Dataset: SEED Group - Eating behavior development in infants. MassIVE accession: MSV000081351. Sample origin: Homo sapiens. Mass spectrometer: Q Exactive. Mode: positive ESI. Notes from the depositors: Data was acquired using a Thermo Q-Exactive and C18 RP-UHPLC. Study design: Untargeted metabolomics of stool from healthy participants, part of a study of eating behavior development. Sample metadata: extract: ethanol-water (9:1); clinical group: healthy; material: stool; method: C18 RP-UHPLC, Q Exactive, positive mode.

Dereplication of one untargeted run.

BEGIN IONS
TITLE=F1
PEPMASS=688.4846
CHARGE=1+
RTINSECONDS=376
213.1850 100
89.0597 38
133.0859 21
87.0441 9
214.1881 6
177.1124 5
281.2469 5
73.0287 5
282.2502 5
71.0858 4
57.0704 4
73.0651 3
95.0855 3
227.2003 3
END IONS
C33H70NO13+; most likely C33H66O13 as [M+NH4]+. No structure assigned. Estimated probability 0.90.
Peaks:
  71.0858 = C5H11+
  73.0287 = C3H5O2+
  87.0441 = C4H7O2+
  89.0597 = C4H9O2+
  177.1124 = C8H17O4+
  213.1850 = C13H25O2+
  281.2469 = C18H33O2+
Ranked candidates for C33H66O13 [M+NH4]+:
  19% CCCCCCCCCCC(=O)OCCOCCOCCOCCOCCOCCOCCOCCOCCOCCOCCO (in silico)
  81% other

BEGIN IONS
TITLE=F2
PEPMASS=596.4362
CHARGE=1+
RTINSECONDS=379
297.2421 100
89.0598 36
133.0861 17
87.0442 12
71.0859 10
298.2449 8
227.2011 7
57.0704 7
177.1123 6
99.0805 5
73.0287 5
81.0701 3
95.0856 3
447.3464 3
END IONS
C30H62NO10+; most likely C30H58O10 as [M+NH4]+. No structure assigned. Estimated probability 0.96.
Peaks:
  57.0704 = C4H9+
  71.0859 = C5H11+
  73.0287 = C3H5O2+
  87.0442 = C4H7O2+
  89.0598 = C4H9O2+
  99.0805 = C6H11O+
  177.1123 = C8H17O4+
  227.2011 = C14H27O2+
  297.2421 = C18H33O3+

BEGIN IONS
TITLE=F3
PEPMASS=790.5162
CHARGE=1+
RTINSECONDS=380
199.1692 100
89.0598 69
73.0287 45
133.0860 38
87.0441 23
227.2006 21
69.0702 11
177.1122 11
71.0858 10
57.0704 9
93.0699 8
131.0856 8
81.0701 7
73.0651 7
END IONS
C37H76NO16+; most likely C37H72O16 as [M+NH4]+. No structure assigned. Estimated probability 0.96.
Peaks:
  57.0704 = C4H9+
  69.0702 = C5H9+
  71.0858 = C5H11+
  73.0287 = C3H5O2+
  73.0651 = C4H9O+
  81.0701 = C6H9+
  87.0441 = C4H7O2+
  89.0598 = C4H9O2+
  93.0699 = C7H9+
  131.0856 = C10H11+
  177.1122 = C8H17O4+
  199.1692 = C12H23O2+
  227.2006 = C14H27O2+
Ranked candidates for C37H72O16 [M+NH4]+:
  12% CCCCCCCCCC(=O)OCCOCCOCCOCCOCCOCCOCCOCCOCCOCCOCCOCCOCC(=O)OC
  10% CCCCCCCCCC(=O)OCCOCCOCCOCCOCCOCCOCCOCCOCCOCCOCCOCCOCCC(=O)O
  78% other

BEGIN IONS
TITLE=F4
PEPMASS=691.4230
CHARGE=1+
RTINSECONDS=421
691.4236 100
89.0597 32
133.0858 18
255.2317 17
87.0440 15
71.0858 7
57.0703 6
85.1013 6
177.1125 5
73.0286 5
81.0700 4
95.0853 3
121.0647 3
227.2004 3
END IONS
C33H64NaO13+; most likely C33H64O13 as [M+Na]+. No structure assigned. Another ion of the same compound would help confirm this. Estimated probability 0.91.
Peaks:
  57.0703 = C4H9+
  71.0858 = C5H11+
  73.0286 = C3H5O2+
  81.0700 = C6H9+
  85.1013 = C6H13+
  87.0440 = C4H7O2+
  89.0597 = C4H9O2+
  95.0853 = C7H11+
  121.0647 = C8H9O+
  177.1125 = C8H17O4+
  227.2004 = C14H27O2+
  255.2317 = C16H31O2+
  691.4236 = C33H64NaO13+ (precursor)

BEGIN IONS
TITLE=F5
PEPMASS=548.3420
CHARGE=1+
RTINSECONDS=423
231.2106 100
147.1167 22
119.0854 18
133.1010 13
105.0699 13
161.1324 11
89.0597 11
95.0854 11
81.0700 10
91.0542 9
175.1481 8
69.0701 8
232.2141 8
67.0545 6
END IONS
Best ion formula, uncertain: C27H50NO10+. Estimated probability 0.56.
Peaks:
  67.0545 = C5H7+
  69.0701 = C5H9+
  81.0700 = C6H9+
  89.0597 = C4H9O2+
  91.0542 = C7H7+
  95.0854 = C7H11+
  105.0699 = C8H9+
  119.0854 = C9H11+
  147.1167 = C11H15+
  161.1324 = C12H17+
  175.1481 = C13H19+
  231.2106 = C17H27+

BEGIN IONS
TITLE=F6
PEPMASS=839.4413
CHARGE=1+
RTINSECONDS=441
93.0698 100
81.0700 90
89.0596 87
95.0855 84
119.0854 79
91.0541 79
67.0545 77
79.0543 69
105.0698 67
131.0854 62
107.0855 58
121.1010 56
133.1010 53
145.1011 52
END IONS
C43H67O16+ fits the precursor and fragments; [M+H]+ of C43H66O16. Structure not assigned.
Peaks:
  67.0545 = C5H7+
  79.0543 = C6H7+
  81.0700 = C6H9+
  89.0596 = C4H9O2+
  91.0541 = C7H7+
  93.0698 = C7H9+
  95.0855 = C7H11+
  105.0698 = C8H9+
  107.0855 = C8H11+
  119.0854 = C9H11+
  121.1010 = C9H13+
  131.0854 = C10H11+
  145.1011 = C11H13+

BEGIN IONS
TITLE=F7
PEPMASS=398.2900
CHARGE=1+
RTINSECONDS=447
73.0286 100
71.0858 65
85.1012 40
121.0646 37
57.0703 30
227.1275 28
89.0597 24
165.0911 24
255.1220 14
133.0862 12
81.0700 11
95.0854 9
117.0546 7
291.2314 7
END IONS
Composition C22H40NO5+; not identified further. Estimated probability 1.00.
Peaks:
  57.0703 = C4H9+
  71.0858 = C5H11+
  73.0286 = C3H5O2+
  81.0700 = C6H9+
  85.1012 = C6H13+
  95.0854 = C7H11+
  117.0546 = C5H9O3+
  121.0646 = C8H9O+
  165.0911 = C10H13O2+
  227.1275 = C12H19O4+
  255.1220 = C13H19O5+
  291.2314 = C19H31O2+

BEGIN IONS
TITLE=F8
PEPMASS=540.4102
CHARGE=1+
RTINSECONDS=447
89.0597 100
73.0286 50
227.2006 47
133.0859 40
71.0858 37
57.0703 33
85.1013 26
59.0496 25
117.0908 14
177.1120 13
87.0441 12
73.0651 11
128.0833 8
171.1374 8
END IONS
C27H58NO9+; most likely C27H54O9 as [M+NH4]+. No structure assigned. Estimated probability 0.93.
Peaks:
  57.0703 = C4H9+
  59.0496 = C3H7O+
  71.0858 = C5H11+
  73.0286 = C3H5O2+
  73.0651 = C4H9O+
  85.1013 = C6H13+
  87.0441 = C4H7O2+
  89.0597 = C4H9O2+
  117.0908 = C6H13O2+
  171.1374 = C10H19O2+
  177.1120 = C8H17O4+
  227.2006 = C14H27O2+
Ranked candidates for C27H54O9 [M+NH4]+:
  18% CCCCCCCCCCCCOCCOCCOCCOCCOCCOCCOCCOC=O (in silico)
  82% other

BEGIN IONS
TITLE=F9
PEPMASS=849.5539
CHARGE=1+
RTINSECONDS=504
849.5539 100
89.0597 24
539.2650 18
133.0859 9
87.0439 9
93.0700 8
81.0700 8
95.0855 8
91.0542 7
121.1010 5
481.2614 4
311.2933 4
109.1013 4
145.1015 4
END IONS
C42H82NaO15+; most likely C42H82O15 as [M+Na]+. No structure assigned. Estimated probability 0.91.
Peaks:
  81.0700 = C6H9+
  87.0439 = C4H7O2+
  89.0597 = C4H9O2+
  91.0542 = C7H7+
  93.0700 = C7H9+
  95.0855 = C7H11+
  109.1013 = C8H13+
  121.1010 = C9H13+
  145.1015 = C11H13+
  481.2614 = C20H42NaO11+
  849.5539 = C42H82NaO15+ (precursor)
Ranked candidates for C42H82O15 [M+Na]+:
  49% CCCCCCCCCCCCCCCCCC(=O)OCCOCCOCCOCCOCCOCCOCCOCCOCCOCCOCCOCC(=O)O
  51% other

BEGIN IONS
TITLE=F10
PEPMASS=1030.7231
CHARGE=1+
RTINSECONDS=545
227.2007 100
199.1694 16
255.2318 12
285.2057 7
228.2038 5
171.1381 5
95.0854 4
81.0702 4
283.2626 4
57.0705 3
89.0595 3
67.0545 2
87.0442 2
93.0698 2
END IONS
Unknown.

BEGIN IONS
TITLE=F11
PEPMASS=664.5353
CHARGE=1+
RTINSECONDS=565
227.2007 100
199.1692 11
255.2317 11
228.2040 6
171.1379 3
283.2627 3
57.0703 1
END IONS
C36H74NO9+; most likely C36H70O9 as [M+NH4]+. No structure assigned. Estimated probability 0.93.
Peaks:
  199.1692 = C12H23O2+
  227.2007 = C14H27O2+
  255.2317 = C16H31O2+
Ranked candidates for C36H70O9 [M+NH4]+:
  30% CCCCCCCCCCCC(=O)OCCOCCOCCOCCOCCOCCOC(=O)CCCCCCCCCCC
  70% other
